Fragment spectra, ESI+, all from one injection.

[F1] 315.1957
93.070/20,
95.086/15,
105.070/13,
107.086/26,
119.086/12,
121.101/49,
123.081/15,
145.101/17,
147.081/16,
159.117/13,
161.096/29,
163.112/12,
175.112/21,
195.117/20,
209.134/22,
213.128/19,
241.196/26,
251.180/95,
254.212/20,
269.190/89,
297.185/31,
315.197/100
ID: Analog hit: 7-hydroxy-1,4a-dimethyl-9-oxo-7-propan-2-yl-2,3,4,4b,5,6,10,10a-octahydrophenanthrene-1-carboxylic acid | CC(C)C1(O)C=C2C(=O)CC3C(C)(C(=O)O)CCCC3(C)C2CC1 | [M+H-H2O]+ | delta -2.0157 | -H2. 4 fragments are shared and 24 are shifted. That gives C20H27O3+. Treat the relationship as a lead only. It comes off at 385 s.
Peak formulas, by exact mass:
- 315.197 precursor
- 297.185 C20H25O2+ (loss of H2O)
- 269.190 C19H25O+ (loss of CH2O2)
- 251.180 C19H23+ (loss of CH2O2 + H2O)
- 241.196 C18H25+ (loss of C2H2O3)
- 213.128 C15H17O+
- 209.134 C16H17+
- 195.117 C15H15+
- 175.112 C12H15O+
- 163.112 C11H15O+
- 161.096 C11H13O+
- 159.117 C12H15+
- 147.081 C10H11O+
- 145.101 C11H13+
- 123.081 C8H11O+
- 121.101 C9H13+
- 119.086 C9H11+
- 107.086 C8H11+
- 105.070 C8H9+
- 95.086 C7H11+
- 93.070 C7H9+

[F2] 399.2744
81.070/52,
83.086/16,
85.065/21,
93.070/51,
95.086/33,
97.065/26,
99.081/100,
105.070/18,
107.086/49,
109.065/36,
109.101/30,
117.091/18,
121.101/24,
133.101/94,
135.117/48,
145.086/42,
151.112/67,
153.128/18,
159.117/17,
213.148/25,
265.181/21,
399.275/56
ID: Composition C22H39O6+; not identified further. (p = 1.00). It comes off at 596 s.
Peak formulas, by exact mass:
- 399.275 precursor
- 265.181 C16H25O3+
- 213.148 C12H21O3+
- 159.117 C12H15+
- 153.128 C10H17O+
- 151.112 C10H15O+
- 145.086 C7H13O3+
- 135.117 C10H15+
- 133.101 C10H13+
- 121.101 C9H13+
- 117.091 C6H13O2+
- 109.101 C8H13+
- 109.065 C7H9O+
- 107.086 C8H11+
- 105.070 C8H9+
- 99.081 C6H11O+
- 97.065 C6H9O+
- 95.086 C7H11+
- 93.070 C7H9+
- 85.065 C5H9O+
- 83.086 C6H11+
- 81.070 C6H9+

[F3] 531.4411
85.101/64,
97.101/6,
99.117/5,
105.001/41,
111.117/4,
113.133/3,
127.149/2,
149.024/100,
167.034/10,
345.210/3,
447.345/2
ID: Composition C34H59O4+; not identified further. Likely class: Benzene and substituted derivatives. (p = 0.94). It comes off at 774 s.
Peak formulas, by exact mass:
- 167.034 C8H7O4+
- 149.024 C8H5O3+
- 111.117 C8H15+
- 99.117 C7H15+
- 97.101 C7H13+
- 85.101 C6H13+

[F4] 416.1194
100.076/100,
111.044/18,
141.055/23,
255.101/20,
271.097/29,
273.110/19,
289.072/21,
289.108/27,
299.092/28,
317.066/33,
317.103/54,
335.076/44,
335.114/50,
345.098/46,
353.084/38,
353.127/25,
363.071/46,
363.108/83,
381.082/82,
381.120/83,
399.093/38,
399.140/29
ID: Composition C17H22NO11+; not identified further. (p = 0.97). It comes off at 99 s.
Peak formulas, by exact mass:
- 399.093 C17H19O11+ (loss of NH3)
- 381.082 C17H17O10+ (loss of H2O + NH3)
- 363.071 C17H15O9+ (loss of 2 H2O + NH3)
- 335.076 C16H15O8+ (loss of CH7NO3)
- 317.066 C16H13O7+ (loss of CH9NO4)
- 289.108 C16H17O5+
- 289.072 C15H13O6+
- 271.097 C16H15O4+
- 255.101 C16H15O3+
- 141.055 C7H9O3+
- 111.044 C6H7O2+

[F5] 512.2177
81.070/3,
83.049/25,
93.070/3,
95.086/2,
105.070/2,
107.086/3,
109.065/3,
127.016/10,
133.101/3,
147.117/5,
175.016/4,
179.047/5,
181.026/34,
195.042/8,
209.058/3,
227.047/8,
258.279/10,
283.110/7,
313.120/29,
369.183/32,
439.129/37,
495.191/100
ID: The ion is best explained as C21H40NO9P2+. It comes off at 593 s.
Peak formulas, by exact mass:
- 495.191 C21H37O9P2+ (loss of NH3)
- 439.129 C17H29O9P2+ (loss of C4H11N)
- 369.183 C19H30O5P+
- 313.120 C15H22O5P+
- 283.110 C14H20O4P+
- 258.279 C16H36NO+
- 227.047 C10H12O4P+
- 195.042 C6H12O5P+
- 181.026 C5H10O5P+
- 179.047 C6H12O4P+
- 147.117 C11H15+
- 127.016 C2H8O4P+
- 83.049 C5H7O+

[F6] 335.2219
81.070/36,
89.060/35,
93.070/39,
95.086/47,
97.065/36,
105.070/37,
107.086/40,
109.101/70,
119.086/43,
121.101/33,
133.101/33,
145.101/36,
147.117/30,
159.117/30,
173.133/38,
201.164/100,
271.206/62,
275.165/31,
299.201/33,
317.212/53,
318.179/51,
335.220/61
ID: Level 3: related to the [M+H-H2O]+ ion of 7-hydroxy-10-(hydroxymethyl)-4,8,11,15-tetramethylbicyclo[11.2.0]pentadeca-4,8,14-trien-6-one, CC1=CC(=O)C(O)C(C)=CC(CO)C(C)CC2C=C(C)C2CC1, with +H2O2 (+34.0055 Da). (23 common, 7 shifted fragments) That gives C20H31O4+. The scaffold is a hypothesis. It comes off at 577 s.
Peak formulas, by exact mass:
- 335.220 precursor
- 317.212 C20H29O3+ (loss of H2O)
- 299.201 C20H27O2+ (loss of 2 H2O)
- 275.165 C17H23O3+ (loss of C3H8O)
- 201.164 C15H21+
- 173.133 C13H17+
- 159.117 C12H15+
- 147.117 C11H15+
- 145.101 C11H13+
- 133.101 C10H13+
- 121.101 C9H13+
- 119.086 C9H11+
- 109.101 C8H13+
- 107.086 C8H11+
- 105.070 C8H9+
- 95.086 C7H11+
- 93.070 C7H9+
- 81.070 C6H9+

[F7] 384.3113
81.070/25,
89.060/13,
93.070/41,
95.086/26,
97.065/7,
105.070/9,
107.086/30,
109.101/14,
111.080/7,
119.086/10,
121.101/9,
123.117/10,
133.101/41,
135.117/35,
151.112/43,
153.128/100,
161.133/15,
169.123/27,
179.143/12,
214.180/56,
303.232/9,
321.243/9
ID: Composition C22H42NO4+; not identified further. (p = 1.00). It comes off at 605 s.
Peak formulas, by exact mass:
- 321.243 C20H33O3+ (loss of C2H9NO)
- 303.232 C20H31O2+ (loss of C2H11NO2)
- 214.180 C12H24NO2+
- 179.143 C12H19O+
- 169.123 C10H17O2+
- 161.133 C12H17+
- 153.128 C10H17O+
- 151.112 C10H15O+
- 135.117 C10H15+
- 133.101 C10H13+
- 123.117 C9H15+
- 121.101 C9H13+
- 119.086 C9H11+
- 111.080 C7H11O+
- 109.101 C8H13+
- 107.086 C8H11+
- 105.070 C8H9+
- 97.065 C6H9O+
- 95.086 C7H11+
- 93.070 C7H9+
- 81.070 C6H9+

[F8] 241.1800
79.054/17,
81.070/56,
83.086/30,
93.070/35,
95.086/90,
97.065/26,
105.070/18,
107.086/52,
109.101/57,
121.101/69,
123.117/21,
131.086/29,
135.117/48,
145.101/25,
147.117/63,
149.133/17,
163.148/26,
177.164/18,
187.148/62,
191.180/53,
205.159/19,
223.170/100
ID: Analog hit: FA 18:2;O | [M+H]+ | delta -56.0626 | -C4H8. (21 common, 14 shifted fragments) Ion C14H25O3+, neutral C14H24O3. Treat the relationship as a lead only. It comes off at 553 s.
Peak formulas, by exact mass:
- 223.170 C14H23O2+ (loss of H2O)
- 205.159 C14H21O+ (loss of 2 H2O)
- 187.148 C14H19+ (loss of 3 H2O)
- 177.164 C13H21+ (loss of CH2O2 + H2O)
- 163.148 C12H19+ (loss of C2H6O3)
- 149.133 C11H17+ (loss of C3H8O3)
- 147.117 C11H15+ (loss of C3H10O3)
- 145.101 C11H13+ (loss of C3H12O3)
- 135.117 C10H15+
- 131.086 C10H11+
- 123.117 C9H15+
- 121.101 C9H13+
- 109.101 C8H13+
- 107.086 C8H11+
- 105.070 C8H9+
- 97.065 C6H9O+
- 95.086 C7H11+
- 93.070 C7H9+
- 83.086 C6H11+
- 81.070 C6H9+
- 79.054 C6H7+

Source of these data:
Source given for the study: environmental samples
Acquired on: Q Exactive
Study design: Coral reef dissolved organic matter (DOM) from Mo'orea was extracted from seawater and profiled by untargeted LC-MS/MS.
Method: Q Exactive LC-MS/MS, PPL extract
Material: seawater DOM (PPL extract)
Setting: coral reef, Mo'orea
Data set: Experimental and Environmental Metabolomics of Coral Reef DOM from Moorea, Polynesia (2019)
